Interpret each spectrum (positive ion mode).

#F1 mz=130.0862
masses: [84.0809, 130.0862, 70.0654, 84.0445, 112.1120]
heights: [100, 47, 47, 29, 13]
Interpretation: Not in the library, but it fragments like a known compound (CCNC(CC(=O)O)C(=O)O) offset by -31.9898 = -O2. Ion C6H12NO2+, neutral C6H11NO2. Suggests two oxygens fewer. The scaffold is a hypothesis. Observed at 14 s.
Peaks:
  70.0654 C4H8N+
  84.0809 C5H10N+
  130.0862 C6H12NO2+ precursor

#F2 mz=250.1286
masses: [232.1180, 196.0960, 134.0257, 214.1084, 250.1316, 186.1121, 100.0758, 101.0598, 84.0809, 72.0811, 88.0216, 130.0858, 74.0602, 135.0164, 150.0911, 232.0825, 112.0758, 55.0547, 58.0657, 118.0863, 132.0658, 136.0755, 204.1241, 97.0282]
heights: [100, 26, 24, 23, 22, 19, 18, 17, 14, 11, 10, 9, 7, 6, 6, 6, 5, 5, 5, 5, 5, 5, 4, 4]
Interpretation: C10H20NO6+; most likely C10H19NO6 as [M+H]+. No structure assigned. Estimated probability 0.89. Observed at 21 s.
Chance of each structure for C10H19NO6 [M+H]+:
  7% CC(C)C(NCC(=O)C(O)C(O)CO)C(=O)O
  7% CC(C)C(NCC1(O)OCC(O)C1O)C(=O)O (in silico)
  86% other
Peaks:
  55.0547 C4H7+
  58.0657 C3H8N+
  72.0811 C4H10N+
  74.0602 C3H8NO+
  84.0809 C5H10N+
  97.0282 C5H5O2+
  100.0758 C5H10NO+
  101.0598 C5H9O2+
  112.0758 C6H10NO+
  118.0863 C5H12NO2+
  130.0858 C6H12NO2+
  132.0658 C5H10NO3+
  136.0755 C8H10NO+
  150.0911 C9H12NO+
  186.1121 C9H16NO3+
  196.0960 C10H14NO3+
  204.1241 C9H18NO4+
  214.1084 C10H16NO4+
  232.1180 C10H18NO5+

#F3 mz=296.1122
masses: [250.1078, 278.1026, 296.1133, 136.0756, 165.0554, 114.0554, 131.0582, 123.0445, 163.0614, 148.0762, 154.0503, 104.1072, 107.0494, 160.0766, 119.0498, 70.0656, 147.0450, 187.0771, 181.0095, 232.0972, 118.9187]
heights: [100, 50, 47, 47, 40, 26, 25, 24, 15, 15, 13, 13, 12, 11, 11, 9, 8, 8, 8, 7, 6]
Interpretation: The ion is C14H18NO6+. Likely class: Carboxylic acids and derivatives. Estimated probability 0.99. Observed at 23 s.
Peaks:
  70.0656 C4H8N+
  107.0494 C7H7O+
  114.0554 C5H8NO2+
  119.0498 C8H7O+
  123.0445 C7H7O2+
  136.0756 C8H10NO+
  147.0450 C9H7O2+
  148.0762 C9H10NO+
  154.0503 C7H8NO3+
  160.0766 C10H10NO+
  165.0554 C9H9O3+
  232.0972 C13H14NO3+
  250.1078 C13H16NO4+
  278.1026 C14H16NO5+
  296.1133 C14H18NO6+ precursor

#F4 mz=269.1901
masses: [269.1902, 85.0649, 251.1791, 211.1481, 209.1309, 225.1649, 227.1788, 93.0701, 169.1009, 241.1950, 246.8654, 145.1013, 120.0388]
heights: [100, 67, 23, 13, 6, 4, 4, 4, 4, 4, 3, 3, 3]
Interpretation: The ion is C19H25O+. Estimated probability 1.00. Observed at 158 s.
Peaks:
  85.0649 C5H9O+
  93.0701 C7H9+
  145.1013 C11H13+
  169.1009 C13H13+
  211.1481 C16H19+
  227.1788 C17H23+
  241.1950 C18H25+
  251.1791 C19H23+
  269.1902 C19H25O+ precursor

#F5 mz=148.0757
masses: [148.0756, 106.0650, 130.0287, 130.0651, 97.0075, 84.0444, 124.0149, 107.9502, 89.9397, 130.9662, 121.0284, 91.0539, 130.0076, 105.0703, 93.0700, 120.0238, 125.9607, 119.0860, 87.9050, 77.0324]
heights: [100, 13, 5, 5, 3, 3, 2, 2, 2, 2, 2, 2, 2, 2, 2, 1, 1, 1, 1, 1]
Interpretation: The ion is C9H10NO+. Estimated probability 1.00. Observed at 178 s.
Peaks:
  84.0444 C4H6NO+
  91.0539 C7H7+
  93.0700 C7H9+
  105.0703 C8H9+
  106.0650 C7H8N+
  130.0651 C9H8N+
  148.0756 C9H10NO+ precursor

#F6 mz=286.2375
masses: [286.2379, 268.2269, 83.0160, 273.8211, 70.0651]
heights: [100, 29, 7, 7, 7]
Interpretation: The ion is C16H32NO3+. Estimated probability 0.90. Observed at 205 s.
Chance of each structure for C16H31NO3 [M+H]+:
  13% 12-morpholin-4-yldodecanoic acid, O=C(O)CCCCCCCCCCCN1CCOCC1
  8% 4-(1-hydroxy-2-morpholin-4-ylethyl)decanal, CCCCCCC(CCC=O)C(O)CN1CCOCC1
  79% other
Peaks:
  70.0651 C4H8N+
  268.2269 C16H30NO2+
  286.2379 C16H32NO3+ precursor

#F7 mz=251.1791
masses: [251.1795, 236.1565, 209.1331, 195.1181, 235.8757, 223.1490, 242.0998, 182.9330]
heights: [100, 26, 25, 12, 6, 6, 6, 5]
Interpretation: The ion is C19H23+. Estimated probability 0.99. Observed at 218 s.
Peaks:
  209.1331 C16H17+
  223.1490 C17H19+
  236.1565 C18H20+•
  251.1795 C19H23+ precursor

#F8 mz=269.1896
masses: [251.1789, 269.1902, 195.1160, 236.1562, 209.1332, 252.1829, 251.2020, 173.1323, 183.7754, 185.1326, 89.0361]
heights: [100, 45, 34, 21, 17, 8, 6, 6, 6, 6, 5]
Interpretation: The ion is C19H25O+. Estimated probability 0.99. Observed at 219 s.
Peaks:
  173.1323 C13H17+
  185.1326 C14H17+
  195.1160 C15H15+
  209.1332 C16H17+
  236.1562 C18H20+•
  251.1789 C19H23+
  269.1902 C19H25O+ precursor

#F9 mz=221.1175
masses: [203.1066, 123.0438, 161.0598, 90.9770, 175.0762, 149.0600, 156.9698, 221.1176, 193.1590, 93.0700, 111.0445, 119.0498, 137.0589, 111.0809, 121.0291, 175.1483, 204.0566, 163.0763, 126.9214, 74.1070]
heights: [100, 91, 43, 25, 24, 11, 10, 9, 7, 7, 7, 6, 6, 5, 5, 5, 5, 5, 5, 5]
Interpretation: The ion is C13H17O3+. Estimated probability 0.99. Observed at 222 s.
Peaks:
  93.0700 C7H9+
  111.0445 C6H7O2+
  111.0809 C7H11O+
  119.0498 C8H7O+
  121.0291 C7H5O2+
  123.0438 C7H7O2+
  137.0589 C8H9O2+
  149.0600 C9H9O2+
  161.0598 C10H9O2+
  163.0763 C10H11O2+
  175.0762 C11H11O2+
  203.1066 C13H15O2+
  221.1176 C13H17O3+ precursor

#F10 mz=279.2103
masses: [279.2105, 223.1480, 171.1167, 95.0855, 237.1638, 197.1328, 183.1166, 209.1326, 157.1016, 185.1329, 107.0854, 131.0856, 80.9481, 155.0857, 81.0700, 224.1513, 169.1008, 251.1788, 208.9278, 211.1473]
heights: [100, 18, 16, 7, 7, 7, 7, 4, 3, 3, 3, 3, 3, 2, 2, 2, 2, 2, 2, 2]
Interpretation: Tentative composition C21H27+. Estimated probability 0.64. Observed at 240 s.
Peaks:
  81.0700 C6H9+
  95.0855 C7H11+
  107.0854 C8H11+
  131.0856 C10H11+
  155.0857 C12H11+
  157.1016 C12H13+
  169.1008 C13H13+
  171.1167 C13H15+
  183.1166 C14H15+
  185.1329 C14H17+
  197.1328 C15H17+
  209.1326 C16H17+
  211.1473 C16H19+
  223.1480 C17H19+
  237.1638 C18H21+
  251.1788 C19H23+
  279.2105 C21H27+ precursor

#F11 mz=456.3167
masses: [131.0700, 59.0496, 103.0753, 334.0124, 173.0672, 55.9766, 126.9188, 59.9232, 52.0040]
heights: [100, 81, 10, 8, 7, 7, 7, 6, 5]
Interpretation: C21H46NO9+; most likely C21H42O9 as [M+NH4]+. No structure assigned. Estimated probability 0.97. Observed at 257 s.
Chance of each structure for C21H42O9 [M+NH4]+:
  15% CC(O)COC(C)COC(C)COC(C)COC(C)COC(C)COC(C)C(=O)O (in silico)
  5% CC(O)COC(C)COC(C)COC(C)COC(C)COC(C)COCCC(=O)O
  80% other
Peaks:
  59.0496 C3H7O+
  103.0753 C5H11O2+
  131.0700 C6H11O3+

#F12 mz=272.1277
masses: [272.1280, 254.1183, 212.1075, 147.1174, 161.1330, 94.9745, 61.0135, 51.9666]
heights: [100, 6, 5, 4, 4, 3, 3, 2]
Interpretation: The ion is C16H18NO3+. Estimated probability 0.96. Observed at 268 s.
Peaks:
  147.1174 C11H15+
  212.1075 C14H14NO+
  254.1183 C16H16NO2+
  272.1280 C16H18NO3+ precursor

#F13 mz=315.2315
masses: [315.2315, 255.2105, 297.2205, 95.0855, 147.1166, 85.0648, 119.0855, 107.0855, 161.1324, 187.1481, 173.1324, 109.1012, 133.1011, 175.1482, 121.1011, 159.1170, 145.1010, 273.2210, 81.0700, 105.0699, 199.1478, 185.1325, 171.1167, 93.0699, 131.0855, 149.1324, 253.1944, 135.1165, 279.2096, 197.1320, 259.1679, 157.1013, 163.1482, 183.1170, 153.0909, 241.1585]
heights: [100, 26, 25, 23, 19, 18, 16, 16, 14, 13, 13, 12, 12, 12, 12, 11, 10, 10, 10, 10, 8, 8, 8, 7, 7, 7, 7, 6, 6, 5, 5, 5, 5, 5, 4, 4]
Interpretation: Level 3: related to the [M+H-H2O]+ ion of pregnenolone, CC(=O)C1CCC2C3CC=C4CC(O)CCC4(C)C3CCC12C, with +O (+15.9949 Da). That gives C21H31O2+. Suggests an extra oxygen (hydroxylated or oxidized form). The scaffold is a hypothesis. Observed at 302 s.
Peaks:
  81.0700 C6H9+
  85.0648 C5H9O+
  93.0699 C7H9+
  95.0855 C7H11+
  105.0699 C8H9+
  107.0855 C8H11+
  109.1012 C8H13+
  119.0855 C9H11+
  121.1011 C9H13+
  131.0855 C10H11+
  133.1011 C10H13+
  135.1165 C10H15+
  145.1010 C11H13+
  147.1166 C11H15+
  149.1324 C11H17+
  153.0909 C9H13O2+
  157.1013 C12H13+
  159.1170 C12H15+
  161.1324 C12H17+
  163.1482 C12H19+
  171.1167 C13H15+
  173.1324 C13H17+
  175.1482 C13H19+
  183.1170 C14H15+
  185.1325 C14H17+
  187.1481 C14H19+
  197.1320 C15H17+
  199.1478 C15H19+
  241.1585 C17H21O+
  255.2105 C19H27+
  273.2210 C19H29O+
  297.2205 C21H29O+
  315.2315 C21H31O2+ precursor

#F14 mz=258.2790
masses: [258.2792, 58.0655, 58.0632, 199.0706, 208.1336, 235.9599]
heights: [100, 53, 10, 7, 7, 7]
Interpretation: The ion is C16H36NO+. Estimated probability 0.96. Observed at 370 s.
Peaks:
  58.0655 C3H8N+
  258.2792 C16H36NO+ precursor

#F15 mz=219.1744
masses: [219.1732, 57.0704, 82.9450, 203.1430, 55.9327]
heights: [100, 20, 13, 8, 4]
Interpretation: The ion is C15H23O+. Estimated probability 0.98. Observed at 393 s.
Peaks:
  57.0704 C4H9+
  203.1430 C14H19O+
  219.1732 C15H23O+ precursor

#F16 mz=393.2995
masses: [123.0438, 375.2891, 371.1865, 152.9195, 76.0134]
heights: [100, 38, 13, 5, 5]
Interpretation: C24H41O4+; most likely C24H40O4 as [M+H]+. No structure assigned. Estimated probability 0.96. Observed at 430 s.
Chance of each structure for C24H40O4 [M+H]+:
  7% O=C(O)CCCCCCCCCCCCCCCCCc1cc(O)cc(O)c1 (in silico)
  6% Dihydromerulinic acid A, CCCCCCCCCCCCCCCCCc1cc(O)cc(O)c1C(=O)O
  3% 18-(2,6-dihydroxyphenyl)octadecanoic acid, O=C(O)CCCCCCCCCCCCCCCCCc1c(O)cccc1O
  84% other
Peaks:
  123.0438 C7H7O2+
  375.2891 C24H39O3+

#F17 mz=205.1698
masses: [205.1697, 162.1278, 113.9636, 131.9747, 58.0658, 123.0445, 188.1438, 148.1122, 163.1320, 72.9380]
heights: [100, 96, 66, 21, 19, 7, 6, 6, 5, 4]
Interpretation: C13H21N2+; most likely C13H20N2 as [M+H]+. No structure assigned. Estimated probability 0.97. Observed at 705 s.
Chance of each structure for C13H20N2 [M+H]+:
  9% 1-(3,5-dimethylphenyl)-1,4-diazepane, Cc1cc(C)cc(N2CCCNCC2)c1
  5% 1-(2,6-dimethylphenyl)-1,4-diazepane, Cc1cccc(C)c1N1CCCNCC1
  5% 1-(3,4-dimethylphenyl)-1,4-diazepane, Cc1ccc(N2CCCNCC2)cc1C
  81% other
Peaks:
  58.0658 C3H8N+
  148.1122 C10H14N+
  162.1278 C11H16N+
  188.1438 C13H18N+
  205.1697 C13H21N2+ precursor

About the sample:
Sample origin: Rattus norvegicus
Mass spectrometer: Q Exactive
Study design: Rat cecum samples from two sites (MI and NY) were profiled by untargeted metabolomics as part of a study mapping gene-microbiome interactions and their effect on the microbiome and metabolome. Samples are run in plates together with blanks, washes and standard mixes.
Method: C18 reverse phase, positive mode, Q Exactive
Extract: 50% MeOH
Setting: site NY
Material: cecum
Study: CMI - SEED - Cecum Metabolomics
Tags: rat, cecum, SEED, CMI
Accession: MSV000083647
